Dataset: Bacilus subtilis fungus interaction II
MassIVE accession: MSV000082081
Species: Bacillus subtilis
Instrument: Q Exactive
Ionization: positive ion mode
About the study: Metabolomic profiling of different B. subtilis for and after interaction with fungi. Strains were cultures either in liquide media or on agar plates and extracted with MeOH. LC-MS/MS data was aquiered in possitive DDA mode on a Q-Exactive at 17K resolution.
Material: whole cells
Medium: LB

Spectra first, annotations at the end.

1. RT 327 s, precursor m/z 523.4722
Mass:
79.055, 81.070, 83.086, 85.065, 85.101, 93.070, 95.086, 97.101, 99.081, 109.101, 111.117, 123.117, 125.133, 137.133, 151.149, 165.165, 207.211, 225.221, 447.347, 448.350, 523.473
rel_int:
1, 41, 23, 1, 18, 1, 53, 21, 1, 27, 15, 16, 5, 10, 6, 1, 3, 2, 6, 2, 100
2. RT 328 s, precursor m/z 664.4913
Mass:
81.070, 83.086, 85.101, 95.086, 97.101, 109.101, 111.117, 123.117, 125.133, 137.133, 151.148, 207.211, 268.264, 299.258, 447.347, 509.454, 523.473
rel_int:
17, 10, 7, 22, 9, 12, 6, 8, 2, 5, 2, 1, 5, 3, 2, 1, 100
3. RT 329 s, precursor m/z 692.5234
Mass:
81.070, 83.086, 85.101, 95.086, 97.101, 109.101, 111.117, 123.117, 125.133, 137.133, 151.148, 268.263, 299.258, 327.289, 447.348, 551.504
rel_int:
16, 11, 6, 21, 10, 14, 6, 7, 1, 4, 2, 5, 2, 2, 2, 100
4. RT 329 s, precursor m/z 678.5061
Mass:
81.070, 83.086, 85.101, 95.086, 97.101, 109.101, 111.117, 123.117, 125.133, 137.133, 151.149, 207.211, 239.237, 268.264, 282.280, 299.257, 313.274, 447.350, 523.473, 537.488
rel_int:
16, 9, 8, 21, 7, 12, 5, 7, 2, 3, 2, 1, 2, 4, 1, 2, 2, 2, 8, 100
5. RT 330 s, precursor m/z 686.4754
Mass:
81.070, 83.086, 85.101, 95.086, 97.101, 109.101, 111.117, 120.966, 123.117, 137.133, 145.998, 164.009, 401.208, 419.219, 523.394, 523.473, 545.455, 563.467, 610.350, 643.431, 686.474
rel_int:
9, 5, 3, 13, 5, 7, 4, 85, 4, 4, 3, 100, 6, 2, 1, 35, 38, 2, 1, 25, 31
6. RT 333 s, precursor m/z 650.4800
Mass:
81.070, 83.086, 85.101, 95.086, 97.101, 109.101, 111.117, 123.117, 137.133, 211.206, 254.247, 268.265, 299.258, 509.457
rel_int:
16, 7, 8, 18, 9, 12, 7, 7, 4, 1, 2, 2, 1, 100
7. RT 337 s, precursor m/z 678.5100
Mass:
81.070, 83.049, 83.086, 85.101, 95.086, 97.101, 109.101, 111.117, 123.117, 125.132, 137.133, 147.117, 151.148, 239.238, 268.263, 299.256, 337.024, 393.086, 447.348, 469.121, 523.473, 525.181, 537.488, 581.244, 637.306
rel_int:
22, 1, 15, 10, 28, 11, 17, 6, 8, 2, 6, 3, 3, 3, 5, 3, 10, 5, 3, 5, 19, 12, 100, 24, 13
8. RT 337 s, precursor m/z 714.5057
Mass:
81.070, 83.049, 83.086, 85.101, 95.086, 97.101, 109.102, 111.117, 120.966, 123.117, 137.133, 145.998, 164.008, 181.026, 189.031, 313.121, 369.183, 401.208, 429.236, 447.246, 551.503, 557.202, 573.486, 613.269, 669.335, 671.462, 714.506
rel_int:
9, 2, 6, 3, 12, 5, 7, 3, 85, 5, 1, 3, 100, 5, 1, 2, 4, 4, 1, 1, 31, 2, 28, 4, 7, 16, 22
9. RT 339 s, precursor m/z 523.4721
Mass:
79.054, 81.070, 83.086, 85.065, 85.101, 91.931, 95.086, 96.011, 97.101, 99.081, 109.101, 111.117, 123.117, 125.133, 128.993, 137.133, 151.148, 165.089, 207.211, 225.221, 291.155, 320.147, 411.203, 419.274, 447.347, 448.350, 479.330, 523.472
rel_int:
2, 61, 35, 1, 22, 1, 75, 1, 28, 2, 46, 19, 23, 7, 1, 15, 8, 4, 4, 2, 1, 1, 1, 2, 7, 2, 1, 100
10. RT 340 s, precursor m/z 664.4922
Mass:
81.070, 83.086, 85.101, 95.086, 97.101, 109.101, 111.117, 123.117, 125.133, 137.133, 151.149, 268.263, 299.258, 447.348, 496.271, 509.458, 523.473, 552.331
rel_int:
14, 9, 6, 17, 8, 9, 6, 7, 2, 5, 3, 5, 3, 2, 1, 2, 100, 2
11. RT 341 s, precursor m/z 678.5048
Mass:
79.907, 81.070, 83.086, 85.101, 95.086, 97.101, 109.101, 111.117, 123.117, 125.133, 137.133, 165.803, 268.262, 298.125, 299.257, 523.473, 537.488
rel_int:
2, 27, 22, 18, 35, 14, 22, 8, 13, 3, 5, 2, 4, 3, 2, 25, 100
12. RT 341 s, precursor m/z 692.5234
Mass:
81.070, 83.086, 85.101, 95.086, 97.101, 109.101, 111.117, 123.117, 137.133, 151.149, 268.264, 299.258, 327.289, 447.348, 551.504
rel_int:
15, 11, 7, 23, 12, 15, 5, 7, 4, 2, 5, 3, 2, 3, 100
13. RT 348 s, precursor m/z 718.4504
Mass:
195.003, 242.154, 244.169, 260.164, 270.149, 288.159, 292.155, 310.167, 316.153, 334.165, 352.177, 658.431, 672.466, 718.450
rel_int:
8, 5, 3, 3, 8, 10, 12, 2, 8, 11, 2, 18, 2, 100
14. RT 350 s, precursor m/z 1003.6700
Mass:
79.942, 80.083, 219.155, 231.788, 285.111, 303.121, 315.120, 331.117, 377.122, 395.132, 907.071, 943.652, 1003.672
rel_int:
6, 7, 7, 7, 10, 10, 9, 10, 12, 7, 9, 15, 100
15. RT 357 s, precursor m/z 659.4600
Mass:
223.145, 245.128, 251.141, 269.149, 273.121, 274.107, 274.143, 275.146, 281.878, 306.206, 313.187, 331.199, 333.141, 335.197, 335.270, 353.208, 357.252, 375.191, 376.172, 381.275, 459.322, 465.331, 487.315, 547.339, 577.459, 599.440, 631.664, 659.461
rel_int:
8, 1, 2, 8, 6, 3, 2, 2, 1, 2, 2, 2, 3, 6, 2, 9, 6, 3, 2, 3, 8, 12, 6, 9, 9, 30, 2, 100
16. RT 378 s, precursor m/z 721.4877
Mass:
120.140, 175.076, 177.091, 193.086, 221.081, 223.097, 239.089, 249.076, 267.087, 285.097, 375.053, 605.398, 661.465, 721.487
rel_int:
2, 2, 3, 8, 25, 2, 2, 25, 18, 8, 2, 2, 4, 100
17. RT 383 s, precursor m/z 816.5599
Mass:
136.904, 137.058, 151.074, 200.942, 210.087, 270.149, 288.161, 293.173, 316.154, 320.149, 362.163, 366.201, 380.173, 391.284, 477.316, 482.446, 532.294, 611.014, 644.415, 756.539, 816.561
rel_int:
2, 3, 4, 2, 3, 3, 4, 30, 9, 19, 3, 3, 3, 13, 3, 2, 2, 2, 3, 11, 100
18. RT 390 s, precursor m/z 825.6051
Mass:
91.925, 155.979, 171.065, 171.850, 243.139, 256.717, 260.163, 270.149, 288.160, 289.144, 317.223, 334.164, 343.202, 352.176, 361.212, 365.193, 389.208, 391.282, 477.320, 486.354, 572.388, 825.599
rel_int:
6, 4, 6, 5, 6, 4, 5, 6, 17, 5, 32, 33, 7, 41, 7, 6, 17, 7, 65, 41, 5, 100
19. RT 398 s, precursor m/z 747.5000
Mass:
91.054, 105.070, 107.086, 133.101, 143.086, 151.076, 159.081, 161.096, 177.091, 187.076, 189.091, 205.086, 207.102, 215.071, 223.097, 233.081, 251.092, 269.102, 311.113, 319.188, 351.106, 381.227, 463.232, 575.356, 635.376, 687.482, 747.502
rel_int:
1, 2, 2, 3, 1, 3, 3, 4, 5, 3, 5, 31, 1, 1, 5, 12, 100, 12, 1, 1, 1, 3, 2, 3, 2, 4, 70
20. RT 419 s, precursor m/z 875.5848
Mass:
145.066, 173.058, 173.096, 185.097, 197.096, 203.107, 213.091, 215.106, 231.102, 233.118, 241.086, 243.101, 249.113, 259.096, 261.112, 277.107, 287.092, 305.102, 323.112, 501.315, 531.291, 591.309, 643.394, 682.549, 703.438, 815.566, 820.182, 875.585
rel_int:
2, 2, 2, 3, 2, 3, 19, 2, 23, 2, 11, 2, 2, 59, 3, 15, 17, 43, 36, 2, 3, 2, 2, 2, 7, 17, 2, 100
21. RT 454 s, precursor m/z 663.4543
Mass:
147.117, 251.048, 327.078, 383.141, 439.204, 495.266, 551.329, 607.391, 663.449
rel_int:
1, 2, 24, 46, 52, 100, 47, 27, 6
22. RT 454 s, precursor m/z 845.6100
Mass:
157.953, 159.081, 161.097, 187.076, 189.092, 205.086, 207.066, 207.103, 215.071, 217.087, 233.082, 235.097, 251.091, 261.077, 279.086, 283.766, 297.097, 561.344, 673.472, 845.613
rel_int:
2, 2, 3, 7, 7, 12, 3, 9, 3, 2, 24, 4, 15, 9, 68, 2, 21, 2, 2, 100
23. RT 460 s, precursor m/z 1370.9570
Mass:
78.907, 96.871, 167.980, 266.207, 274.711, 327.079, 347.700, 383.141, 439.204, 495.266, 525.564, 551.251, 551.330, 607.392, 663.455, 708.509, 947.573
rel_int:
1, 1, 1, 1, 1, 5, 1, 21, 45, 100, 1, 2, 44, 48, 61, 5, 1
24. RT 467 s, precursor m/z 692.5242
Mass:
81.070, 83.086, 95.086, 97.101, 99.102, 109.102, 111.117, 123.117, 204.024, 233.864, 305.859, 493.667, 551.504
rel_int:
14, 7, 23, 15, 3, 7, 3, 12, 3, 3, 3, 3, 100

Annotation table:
1 (523.4722): Best ion formula, uncertain: C33H63O4+.
Annotated peaks: 523.473 C33H63O4+ precursor; 207.211 C15H27+; 151.149 C11H19+; 137.133 C10H17+; 125.133 C9H17+; 123.117 C9H15+; 111.117 C8H15+; 109.101 C8H13+; 97.101 C7H13+; 95.086 C7H11+; 85.101 C6H13+; 83.086 C6H11+; 81.070 C6H9+
2 (664.4913): PE 30:0, C35H70NO8P, [M+H]+; phosphatidylethanolamine by its class-specific fragments.
Annotated peaks: 523.473 C33H63O4+ loss of C2H8NO4P; 268.264 C17H34NO+; 137.133 C10H17+; 123.117 C9H15+; 111.117 C8H15+; 109.101 C8H13+; 97.101 C7H13+; 95.086 C7H11+; 85.101 C6H13+; 83.086 C6H11+; 81.070 C6H9+
3 (692.5234): [M+H]+ of PE 32:0, C37H74NO8P (rule-based lipid annotation).
Annotated peaks: 551.504 C35H67O4+ loss of C2H8NO4P; 268.263 C17H34NO+; 137.133 C10H17+; 123.117 C9H15+; 111.117 C8H15+; 109.101 C8H13+; 97.101 C7H13+; 95.086 C7H11+; 85.101 C6H13+; 83.086 C6H11+; 81.070 C6H9+
4 (678.5061): [M+H]+ of PE 31:0, C36H72NO8P (rule-based lipid annotation).
Annotated peaks: 537.488 C34H65O4+ loss of C2H8NO4P; 523.473 C33H63O4+ loss of C3H10NO4P; 123.117 C9H15+; 111.117 C8H15+; 109.101 C8H13+; 97.101 C7H13+; 95.086 C7H11+; 85.101 C6H13+; 83.086 C6H11+; 81.070 C6H9+
5 (686.4754): C35H70NNaO8P+; most likely C35H70NO8P as [M+Na]+. No structure assigned. Class: Glycerophospholipids.
Annotated peaks: 686.474 C35H70NNaO8P+ precursor; 643.431 C33H65NaO8P+ loss of C2H5N; 545.455 C33H62NaO4+ loss of C2H8NO4P; 401.208 C18H35NaO6P+; 164.009 C2H8NNaO4P+; 123.117 C9H15+; 111.117 C8H15+; 109.101 C8H13+; 97.101 C7H13+; 95.086 C7H11+; 83.086 C6H11+; 81.070 C6H9+
6 (650.4800): phosphatidylethanolamine; PE 29:0; C34H68NO8P; [M+H]+.
Annotated peaks: 509.457 C32H61O4+ loss of C2H8NO4P; 137.133 C10H17+; 123.117 C9H15+; 111.117 C8H15+; 109.101 C8H13+; 97.101 C7H13+; 95.086 C7H11+; 85.101 C6H13+; 83.086 C6H11+; 81.070 C6H9+
7 (678.5100): Fragments are those of a phosphatidylethanolamine. Mass fits PE 31:0, C36H72NO8P, as [M+H]+.
Annotated peaks: 537.488 C34H65O4+ loss of C2H8NO4P; 523.473 C33H63O4+ loss of C3H10NO4P; 268.263 C17H34NO+; 137.133 C10H17+; 123.117 C9H15+; 111.117 C8H15+; 109.101 C8H13+; 97.101 C7H13+; 95.086 C7H11+; 85.101 C6H13+; 83.086 C6H11+; 81.070 C6H9+
8 (714.5057): C37H74NNaO8P+; most likely C37H74NO8P as [M+Na]+. No structure assigned. Class: Glycerophospholipids. (p = 0.97).
Annotated peaks: 714.506 C37H74NNaO8P+ precursor; 671.462 C35H69NaO8P+ loss of C2H5N; 573.486 C35H66NaO4+ loss of C2H8NO4P; 401.208 C18H35NaO6P+; 164.008 C2H8NNaO4P+; 123.117 C9H15+; 109.102 C8H13+; 97.101 C7H13+; 95.086 C7H11+; 83.086 C6H11+; 81.070 C6H9+
9 (523.4721): Best ion formula, uncertain: C33H63O4+. (p = 0.66).
Annotated peaks: 523.472 C33H63O4+ precursor; 207.211 C15H27+; 151.148 C11H19+; 137.133 C10H17+; 125.133 C9H17+; 123.117 C9H15+; 111.117 C8H15+; 109.101 C8H13+; 97.101 C7H13+; 95.086 C7H11+; 85.101 C6H13+; 83.086 C6H11+; 81.070 C6H9+
10 (664.4922): Fragments are those of a phosphatidylethanolamine. Mass fits PE 30:0, C35H70NO8P, as [M+H]+.
Annotated peaks: 523.473 C33H63O4+ loss of C2H8NO4P; 268.263 C17H34NO+; 137.133 C10H17+; 123.117 C9H15+; 111.117 C8H15+; 109.101 C8H13+; 97.101 C7H13+; 95.086 C7H11+; 85.101 C6H13+; 83.086 C6H11+; 81.070 C6H9+
11 (678.5048): phosphatidylethanolamine; PE 31:0; C36H72NO8P; [M+H]+. Sum composition; the individual chains are not resolved.
Annotated peaks: 537.488 C34H65O4+ loss of C2H8NO4P; 523.473 C33H63O4+ loss of C3H10NO4P; 137.133 C10H17+; 123.117 C9H15+; 111.117 C8H15+; 109.101 C8H13+; 97.101 C7H13+; 95.086 C7H11+; 85.101 C6H13+; 83.086 C6H11+; 81.070 C6H9+
12 (692.5234): Fragments are those of a phosphatidylethanolamine. Mass fits PE 32:0, C37H74NO8P, as [M+H]+. Sum composition; the individual chains are not resolved.
Annotated peaks: 551.504 C35H67O4+ loss of C2H8NO4P; 268.264 C17H34NO+; 137.133 C10H17+; 123.117 C9H15+; 111.117 C8H15+; 109.101 C8H13+; 97.101 C7H13+; 95.086 C7H11+; 85.101 C6H13+; 83.086 C6H11+; 81.070 C6H9+
13 (718.4504): Not annotated.
14 (1003.6700): No annotation.
15 (659.4600): C36H64N2NaO7+; most likely C36H64N2O7 as [M+Na]+. No structure assigned. (p = 0.93).
Annotated peaks: 659.461 C36H64N2NaO7+ precursor; 599.440 C34H60N2NaO5+ loss of C2H4O2; 547.339 C28H48N2NaO7+ loss of C8H16; 487.315 C26H44N2NaO5+ loss of C10H20O2; 376.172 C18H27NNaO6+; 375.191 C18H28N2NaO5+; 331.199 C17H28N2NaO3+; 313.187 C17H26N2NaO2+; 275.146 C11H24NaO6+; 273.121 C13H18N2NaO3+; 269.149 C13H21N2O4+; 251.141 C16H20NaO+; 245.128 C14H17N2O2+
16 (721.4877): Unassigned.
17 (816.5599): Unassigned.
18 (825.6051): No annotation.
19 (747.5000): Unassigned.
20 (875.5848): No annotation.
21 (663.4543): Tris(2,4-di-tert-butylphenyl)phosphate, C42H63O4P, [M+H]+, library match (level 2). SMILES CC(C)(C)c1ccc(OP(=O)(Oc2ccc(C(C)(C)C)cc2C(C)(C)C)Oc2ccc(C(C)(C)C)cc2C(C)(C)C)c(C(C)(C)C)c1. Compound class: Organic acids and derivatives > Organic phosphoric acids and derivatives.
Annotated peaks: 663.449 C42H64O4P+ precursor; 607.391 C38H56O4P+ loss of C4H8; 551.329 C34H48O4P+ loss of C8H16; 495.266 C30H40O4P+ loss of C12H24; 439.204 C26H32O4P+; 383.141 C22H24O4P+
22 (845.6100): No annotation.
23 (1370.9570): No confident match or formula.
24 (692.5242): Lipid: PE 32:0 (C37H74NO8P, [M+H]+).
Annotated peaks: 551.504 C35H67O4+ loss of C2H8NO4P; 123.117 C9H15+; 109.102 C8H13+; 97.101 C7H13+; 95.086 C7H11+; 83.086 C6H11+; 81.070 C6H9+
